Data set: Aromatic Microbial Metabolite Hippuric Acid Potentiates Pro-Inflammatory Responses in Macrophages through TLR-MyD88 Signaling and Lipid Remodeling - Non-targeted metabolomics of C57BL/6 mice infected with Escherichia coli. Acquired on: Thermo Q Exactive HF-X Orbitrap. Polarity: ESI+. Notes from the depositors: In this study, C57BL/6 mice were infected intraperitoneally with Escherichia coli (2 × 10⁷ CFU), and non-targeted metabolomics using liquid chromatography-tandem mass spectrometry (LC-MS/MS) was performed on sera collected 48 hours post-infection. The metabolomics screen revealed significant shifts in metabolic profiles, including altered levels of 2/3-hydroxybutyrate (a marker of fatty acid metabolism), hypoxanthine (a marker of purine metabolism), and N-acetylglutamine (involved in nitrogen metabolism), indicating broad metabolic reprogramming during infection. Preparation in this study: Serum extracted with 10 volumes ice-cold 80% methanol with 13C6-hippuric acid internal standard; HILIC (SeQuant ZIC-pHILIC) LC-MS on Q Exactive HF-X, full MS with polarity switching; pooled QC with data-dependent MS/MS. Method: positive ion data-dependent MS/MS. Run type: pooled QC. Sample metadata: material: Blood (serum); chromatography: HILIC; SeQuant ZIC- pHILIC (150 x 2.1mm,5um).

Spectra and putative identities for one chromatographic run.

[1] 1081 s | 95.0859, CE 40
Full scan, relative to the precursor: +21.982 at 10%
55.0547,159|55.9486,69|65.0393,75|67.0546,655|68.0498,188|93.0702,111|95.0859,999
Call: Composition C7H11+; not identified further. Estimated probability 0.99.
Peak assignments: 95.0859: precursor; 67.0546: C5H7+; 65.0393: C5H5+; 55.0547: C4H7+

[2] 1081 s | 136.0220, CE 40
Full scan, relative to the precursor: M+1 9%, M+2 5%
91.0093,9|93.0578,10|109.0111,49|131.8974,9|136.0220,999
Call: Composition C7H6NS+; not identified further. Estimated probability 0.92.
Peak assignments: 136.0220: precursor; 109.0111: C6H5S+

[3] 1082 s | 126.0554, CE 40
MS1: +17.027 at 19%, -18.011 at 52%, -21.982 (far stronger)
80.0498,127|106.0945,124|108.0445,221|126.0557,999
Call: Composition C6H8NO2+; not identified further. Estimated probability 0.98.
Peak assignments: 126.0557: precursor; 108.0445: C6H6NO+; 80.0498: C5H6N+
Candidates for C6H7NO2 [M+H]+, with the chance of each: 4-(hydroxymethyl)-1H-pyrrole-2-carbaldehyde, O=Cc1cc(CO)c[nH]1 7%; 6-(hydroxymethyl)pyridin-3-ol, OCc1ccc(O)cn1 4%; other 89%

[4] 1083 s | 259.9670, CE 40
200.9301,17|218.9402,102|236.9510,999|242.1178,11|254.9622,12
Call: Unknown.

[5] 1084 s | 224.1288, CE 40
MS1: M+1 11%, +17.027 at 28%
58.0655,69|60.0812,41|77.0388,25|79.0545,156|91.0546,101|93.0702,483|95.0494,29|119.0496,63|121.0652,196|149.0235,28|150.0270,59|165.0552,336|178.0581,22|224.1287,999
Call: Composition C12H18NO3+; not identified further. Estimated probability 1.00.
Peak assignments: 224.1287: precursor; 165.0552: C9H9O3+; 121.0652: C8H9O+; 119.0496: C8H7O+; 95.0494: C6H7O+; 93.0702: C7H9+; 91.0546: C7H7+; 79.0545: C6H7+; 77.0388: C6H5+; 60.0812: C3H10N+; 58.0655: C3H8N+
Candidates for C12H18NO3 [M]+, with the chance of each: tyrosine betaine, C[N+](C)(C)C(Cc1ccc(O)cc1)C(=O)O 10%; C[N+](C)(C)CC(OC(=O)O)c1ccccc1 (in silico) 5%; other 85%

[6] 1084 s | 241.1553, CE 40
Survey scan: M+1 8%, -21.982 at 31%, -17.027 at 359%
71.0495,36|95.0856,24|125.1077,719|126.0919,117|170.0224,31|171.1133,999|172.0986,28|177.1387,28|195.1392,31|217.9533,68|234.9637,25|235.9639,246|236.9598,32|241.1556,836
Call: Ion formula probably C12H21N2O3+. Estimated probability 0.64.
Peak assignments: 241.1556: precursor; 171.1133: C8H15N2O2+; 126.0919: C7H12NO+; 125.1077: C7H13N2+

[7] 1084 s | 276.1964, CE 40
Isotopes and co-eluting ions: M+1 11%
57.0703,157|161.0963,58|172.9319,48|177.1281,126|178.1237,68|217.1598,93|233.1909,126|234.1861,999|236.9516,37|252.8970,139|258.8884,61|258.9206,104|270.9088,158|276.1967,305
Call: Composition C17H26NO2+; not identified further. Estimated probability 0.93.
Peak assignments: 276.1967: precursor; 234.1861: C15H24NO+; 233.1909: C16H25O+; 217.1598: C15H21O+; 178.1237: C11H16NO+; 177.1281: C12H17O+; 161.0963: C11H13O+; 57.0703: C4H9+
Candidates for C17H25NO2 [M+H]+, with the chance of each: CC(C)(C)c1cc(C2CC(=O)N2)cc(C(C)(C)C)c1O (in silico) 10%; 3-(3,5-ditert-butyl-2-hydroxyphenyl)prop-2-enamide, CC(C)(C)c1cc(C=CC(N)=O)c(O)c(C(C)(C)C)c1 3%; other 87%

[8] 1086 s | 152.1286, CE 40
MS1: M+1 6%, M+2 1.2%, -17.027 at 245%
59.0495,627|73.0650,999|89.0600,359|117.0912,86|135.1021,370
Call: C6H18NO3+; most likely C6H14O3 as [M+NH4]+. No structure assigned. Estimated probability 0.97.
Peak assignments: 135.1021: C6H15O3+; 117.0912: C6H13O2+; 89.0600: C4H9O2+; 73.0650: C4H9O+; 59.0495: C3H7O+
Candidates for C6H14O3 [M+NH4]+, with the chance of each: 2-(2-Ethoxyethoxy)ethanol, CCOCCOCCO 60%; other 40%

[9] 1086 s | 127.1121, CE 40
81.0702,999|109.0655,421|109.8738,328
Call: Composition C8H15O+; not identified further. Estimated probability 0.98.
Peak assignments: 81.0702: C6H9+

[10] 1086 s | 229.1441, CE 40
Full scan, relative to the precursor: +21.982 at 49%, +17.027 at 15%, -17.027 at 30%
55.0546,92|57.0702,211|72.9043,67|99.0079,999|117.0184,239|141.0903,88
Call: C12H21O4+; most likely C12H20O4 as [M+H]+. No structure assigned. Estimated probability 0.98.
Peak assignments: 117.0184: C4H5O4+; 99.0079: C4H3O3+; 57.0702: C4H9+; 55.0546: C4H7+
Candidates for C12H20O4 [M+H]+, with the chance of each: bis(2-methylpropyl) (E)-but-2-enedioate, CC(C)COC(=O)C=CC(=O)OCC(C)C 30%; Dibutyl maleate, CCCCOC(=O)C=CC(=O)OCCCC 29%; bis(2-methylpropyl) 2-methylidenepropanedioate, C=C(C(=O)OCC(C)C)C(=O)OCC(C)C 5%; other 36%

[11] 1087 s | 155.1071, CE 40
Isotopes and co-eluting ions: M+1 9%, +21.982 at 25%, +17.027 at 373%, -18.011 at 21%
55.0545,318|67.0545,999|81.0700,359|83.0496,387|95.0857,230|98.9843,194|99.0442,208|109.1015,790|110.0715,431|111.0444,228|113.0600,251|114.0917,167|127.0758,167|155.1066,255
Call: Composition C9H15O2+; not identified further. Estimated probability 1.00.
Peak assignments: 155.1066: precursor; 127.0758: C7H11O2+; 113.0600: C6H9O2+; 111.0444: C6H7O2+; 109.1015: C8H13+; 99.0442: C5H7O2+; 95.0857: C7H11+; 83.0496: C5H7O+; 81.0700: C6H9+; 67.0545: C5H7+; 55.0545: C4H7+

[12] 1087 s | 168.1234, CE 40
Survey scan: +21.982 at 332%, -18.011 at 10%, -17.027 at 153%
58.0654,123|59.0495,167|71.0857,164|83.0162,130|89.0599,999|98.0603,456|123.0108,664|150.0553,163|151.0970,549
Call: Composition C6H18NO4+; not identified further. Estimated probability 1.00.
Peak assignments: 151.0970: C6H15O4+; 89.0599: C4H9O2+; 71.0857: C5H11+; 59.0495: C3H7O+

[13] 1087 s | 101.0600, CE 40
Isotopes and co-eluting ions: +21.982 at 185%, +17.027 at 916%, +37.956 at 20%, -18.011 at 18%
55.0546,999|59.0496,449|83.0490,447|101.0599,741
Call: C5H9O2+; most likely C5H8O2 as [M+H]+. No structure assigned. Estimated probability 0.96.
Peak assignments: 101.0599: precursor; 83.0490: C5H7O+; 59.0496: C3H7O+; 55.0546: C4H7+
Candidates for C5H8O2 [M+H]+, with the chance of each: 5-valerolactone, O=C1CCCCO1 24%; pent-2-enoic acid, CCC=CC(=O)O 9%; 4-ethyloxetan-2-one, CCC1CC(=O)O1 5%; other 62%

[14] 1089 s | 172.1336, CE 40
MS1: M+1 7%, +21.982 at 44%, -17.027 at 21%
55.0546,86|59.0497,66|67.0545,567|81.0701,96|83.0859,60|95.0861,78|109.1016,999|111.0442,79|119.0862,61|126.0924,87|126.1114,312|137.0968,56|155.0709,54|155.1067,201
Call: Composition C9H18NO2+; not identified further. Estimated probability 1.00.
Peak assignments: 155.1067: C9H15O2+; 137.0968: C9H13O+; 119.0862: C9H11+; 109.1016: C8H13+; 95.0861: C7H11+; 83.0859: C6H11+; 81.0701: C6H9+; 67.0545: C5H7+; 59.0497: C3H7O+; 55.0546: C4H7+

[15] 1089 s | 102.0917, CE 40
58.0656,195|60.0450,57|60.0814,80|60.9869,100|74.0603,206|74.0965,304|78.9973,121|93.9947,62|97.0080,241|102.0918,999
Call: Composition C5H12NO+; not identified further. Possibly formed in the source. Estimated probability 1.00.
Peak assignments: 102.0918: precursor; 74.0965: C4H12N+; 74.0603: C3H8NO+; 60.0814: C3H10N+; 60.0450: C2H6NO+; 58.0656: C3H8N+

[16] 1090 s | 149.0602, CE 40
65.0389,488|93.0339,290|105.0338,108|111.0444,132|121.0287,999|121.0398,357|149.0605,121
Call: Composition C9H9O2+; not identified further. Estimated probability 1.00.
Peak assignments: 149.0605: precursor; 121.0287: C7H5O2+; 111.0444: C6H7O2+; 105.0338: C7H5O+; 93.0339: C6H5O+; 65.0389: C5H5+
Candidates for C9H10O3 [M+H-H2O]+, with the chance of each: Ethyl salicylate, CCOC(=O)c1ccccc1O 23%; 2-Ethoxybenzoic acid, CCOc1ccccc1C(=O)O 3%; other 74%

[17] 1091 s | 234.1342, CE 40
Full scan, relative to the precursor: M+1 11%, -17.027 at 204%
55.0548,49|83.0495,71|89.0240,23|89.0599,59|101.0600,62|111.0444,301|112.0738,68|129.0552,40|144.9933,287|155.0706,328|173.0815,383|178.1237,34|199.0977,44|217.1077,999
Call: Composition C10H20NO5+; not identified further. Estimated probability 1.00.
Peak assignments: 217.1077: C10H17O5+; 199.0977: C10H15O4+; 173.0815: C8H13O4+; 155.0706: C8H11O3+; 129.0552: C6H9O3+; 111.0444: C6H7O2+; 101.0600: C5H9O2+; 89.0599: C4H9O2+; 83.0495: C5H7O+; 55.0548: C4H7+

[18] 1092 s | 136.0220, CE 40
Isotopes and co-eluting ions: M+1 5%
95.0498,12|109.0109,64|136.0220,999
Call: Composition C7H6NS+; not identified further. Estimated probability 1.00.
Peak assignments: 136.0220: precursor; 109.0109: C6H5S+

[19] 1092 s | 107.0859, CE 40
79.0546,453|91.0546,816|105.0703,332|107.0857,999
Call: Composition C8H11+; not identified further. Estimated probability 1.00.
Peak assignments: 107.0857: precursor; 91.0546: C7H7+; 79.0546: C6H7+
Candidates for C8H12O [M+H-H2O]+, with the chance of each: 2,5-dimethylcyclohexa-2,4-dien-1-ol, CC1=CC=C(C)C(O)C1 7%; 1,5-dimethylcyclohexa-2,4-dien-1-ol, CC1=CC=CC(C)(O)C1 6%; 1,4-dimethylcyclohexa-2,4-dien-1-ol, CC1=CCC(C)(O)C=C1 5%; other 82%

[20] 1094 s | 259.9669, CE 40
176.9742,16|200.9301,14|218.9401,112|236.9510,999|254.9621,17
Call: Unknown.

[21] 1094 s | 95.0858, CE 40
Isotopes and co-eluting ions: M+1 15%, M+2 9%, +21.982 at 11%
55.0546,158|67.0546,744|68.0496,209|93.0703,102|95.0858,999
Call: Composition C7H11+; not identified further. Estimated probability 0.99.
Peak assignments: 95.0858: precursor; 67.0546: C5H7+; 55.0546: C4H7+

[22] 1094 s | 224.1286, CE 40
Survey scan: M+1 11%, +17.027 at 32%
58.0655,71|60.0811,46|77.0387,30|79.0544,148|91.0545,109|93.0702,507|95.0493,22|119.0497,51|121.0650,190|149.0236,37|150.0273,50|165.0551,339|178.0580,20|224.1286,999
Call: Composition C12H18NO3+; not identified further. Estimated probability 1.00.
Peak assignments: 224.1286: precursor; 165.0551: C9H9O3+; 121.0650: C8H9O+; 119.0497: C8H7O+; 95.0493: C6H7O+; 93.0702: C7H9+; 91.0545: C7H7+; 79.0544: C6H7+; 77.0387: C6H5+; 60.0811: C3H10N+; 58.0655: C3H8N+
Candidates for C12H18NO3 [M]+, with the chance of each: tyrosine betaine, C[N+](C)(C)C(Cc1ccc(O)cc1)C(=O)O 10%; C[N+](C)(C)CC(OC(=O)O)c1ccccc1 (in silico) 5%; other 85%

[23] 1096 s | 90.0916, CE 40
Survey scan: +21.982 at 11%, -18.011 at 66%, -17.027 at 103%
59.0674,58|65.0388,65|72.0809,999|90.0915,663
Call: Composition C4H12NO+; not identified further. Possibly formed in the source. Estimated probability 1.00.
Peak assignments: 90.0915: precursor; 72.0809: C4H10N+

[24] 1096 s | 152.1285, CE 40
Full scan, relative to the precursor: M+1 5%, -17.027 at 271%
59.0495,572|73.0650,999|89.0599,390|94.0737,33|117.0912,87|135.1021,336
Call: C6H18NO3+; most likely C6H14O3 as [M+NH4]+. No structure assigned. Estimated probability 0.97.
Peak assignments: 135.1021: C6H15O3+; 117.0912: C6H13O2+; 89.0599: C4H9O2+; 73.0650: C4H9O+; 59.0495: C3H7O+
Candidates for C6H14O3 [M+NH4]+, with the chance of each: 2-(2-Ethoxyethoxy)ethanol, CCOCCOCCO 60%; other 40%

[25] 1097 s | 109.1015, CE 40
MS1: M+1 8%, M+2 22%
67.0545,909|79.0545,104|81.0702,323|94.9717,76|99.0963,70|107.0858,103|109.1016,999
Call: Composition C8H13+; not identified further. Estimated probability 1.00.
Peak assignments: 109.1016: precursor; 81.0702: C6H9+; 79.0545: C6H7+; 67.0545: C5H7+

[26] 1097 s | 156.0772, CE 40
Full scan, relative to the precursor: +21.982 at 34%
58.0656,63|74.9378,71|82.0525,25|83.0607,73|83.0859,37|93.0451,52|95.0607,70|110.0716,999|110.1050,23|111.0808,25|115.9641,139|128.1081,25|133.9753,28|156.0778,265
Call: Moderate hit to histidine, NC(Cc1cnc[nH]1)C(=O)O; C6H9N3O2 as [M+H]+. The formula is firmer than the structure.
Peak assignments: 156.0778: precursor; 110.0716: C5H8N3+; 95.0607: C5H7N2+; 93.0451: C5H5N2+; 83.0607: C4H7N2+

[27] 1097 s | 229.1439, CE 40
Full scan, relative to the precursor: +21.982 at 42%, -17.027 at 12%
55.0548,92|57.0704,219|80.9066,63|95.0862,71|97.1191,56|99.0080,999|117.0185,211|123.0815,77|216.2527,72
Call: C12H21O4+; most likely C12H20O4 as [M+H]+. No structure assigned. Likely class: Fatty Acyls. Estimated probability 0.97.
Peak assignments: 123.0815: C8H11O+; 117.0185: C4H5O4+; 99.0080: C4H3O3+; 95.0862: C7H11+; 57.0704: C4H9+; 55.0548: C4H7+
Candidates for C12H20O4 [M+H]+, with the chance of each: bis(2-methylpropyl) (E)-but-2-enedioate, CC(C)COC(=O)C=CC(=O)OCC(C)C 30%; Dibutyl maleate, CCCCOC(=O)C=CC(=O)OCCCC 29%; bis(2-methylpropyl) 2-methylidenepropanedioate, C=C(C(=O)OCC(C)C)C(=O)OCC(C)C 5%; other 36%

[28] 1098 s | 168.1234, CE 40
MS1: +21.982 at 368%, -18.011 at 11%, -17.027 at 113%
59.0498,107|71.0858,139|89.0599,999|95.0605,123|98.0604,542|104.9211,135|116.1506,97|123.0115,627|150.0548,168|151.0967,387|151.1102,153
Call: Composition C6H18NO4+; not identified further. Estimated probability 1.00.
Peak assignments: 151.0967: C6H15O4+; 89.0599: C4H9O2+; 71.0858: C5H11+; 59.0498: C3H7O+

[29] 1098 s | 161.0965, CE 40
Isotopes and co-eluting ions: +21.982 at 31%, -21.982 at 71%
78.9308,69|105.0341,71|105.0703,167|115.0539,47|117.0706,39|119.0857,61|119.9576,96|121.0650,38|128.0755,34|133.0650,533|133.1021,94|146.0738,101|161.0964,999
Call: Composition C11H13O+; not identified further. Estimated probability 1.00.
Peak assignments: 161.0964: precursor; 146.0738: C10H10O+•; 133.1021: C10H13+; 133.0650: C9H9O+; 121.0650: C8H9O+; 119.0857: C9H11+; 117.0706: C9H9+; 115.0539: C9H7+; 105.0703: C8H9+; 105.0341: C7H5O+

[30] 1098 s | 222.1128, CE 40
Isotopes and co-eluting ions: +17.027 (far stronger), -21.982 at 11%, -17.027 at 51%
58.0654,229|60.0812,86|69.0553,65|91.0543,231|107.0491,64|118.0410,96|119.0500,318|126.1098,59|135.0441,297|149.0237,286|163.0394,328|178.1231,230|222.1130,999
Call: Composition C12H16NO3+; not identified further. Estimated probability 0.99.
Peak assignments: 222.1130: precursor; 178.1231: C11H16NO+; 163.0394: C9H7O3+; 149.0237: C8H5O3+; 135.0441: C8H7O2+; 119.0500: C8H7O+; 118.0410: C8H6O+•; 107.0491: C7H7O+; 91.0543: C7H7+; 60.0812: C3H10N+; 58.0654: C3H8N+

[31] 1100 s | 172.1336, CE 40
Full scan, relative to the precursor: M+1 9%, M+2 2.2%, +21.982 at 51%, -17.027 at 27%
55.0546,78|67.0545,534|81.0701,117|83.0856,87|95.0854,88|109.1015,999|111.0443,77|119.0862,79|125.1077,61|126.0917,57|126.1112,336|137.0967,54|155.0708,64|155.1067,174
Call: Composition C9H18NO2+; not identified further. Estimated probability 1.00.
Peak assignments: 155.1067: C9H15O2+; 137.0967: C9H13O+; 119.0862: C9H11+; 109.1015: C8H13+; 95.0854: C7H11+; 83.0856: C6H11+; 81.0701: C6H9+; 67.0545: C5H7+; 55.0546: C4H7+

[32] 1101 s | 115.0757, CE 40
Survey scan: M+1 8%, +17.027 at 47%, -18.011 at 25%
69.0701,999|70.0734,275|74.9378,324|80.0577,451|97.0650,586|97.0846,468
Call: C6H11O2+; most likely C6H10O2 as [M+H]+. No structure assigned. Estimated probability 0.97.
Peak assignments: 97.0650: C6H9O+; 69.0701: C5H9+
Candidates for C6H10O2 [M+H]+, with the chance of each: Caprolactone, O=C1CCCCCO1 44%; Hexane-2,5-dione, CC(=O)CCC(C)=O 4%; Gamma-Caprolactone, CCC1CCC(=O)O1 4%; 3,4-hexanedione, CCC(=O)C(=O)CC 4%; other 44%

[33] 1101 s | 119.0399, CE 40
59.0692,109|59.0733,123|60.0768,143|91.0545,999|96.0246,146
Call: Unassigned.
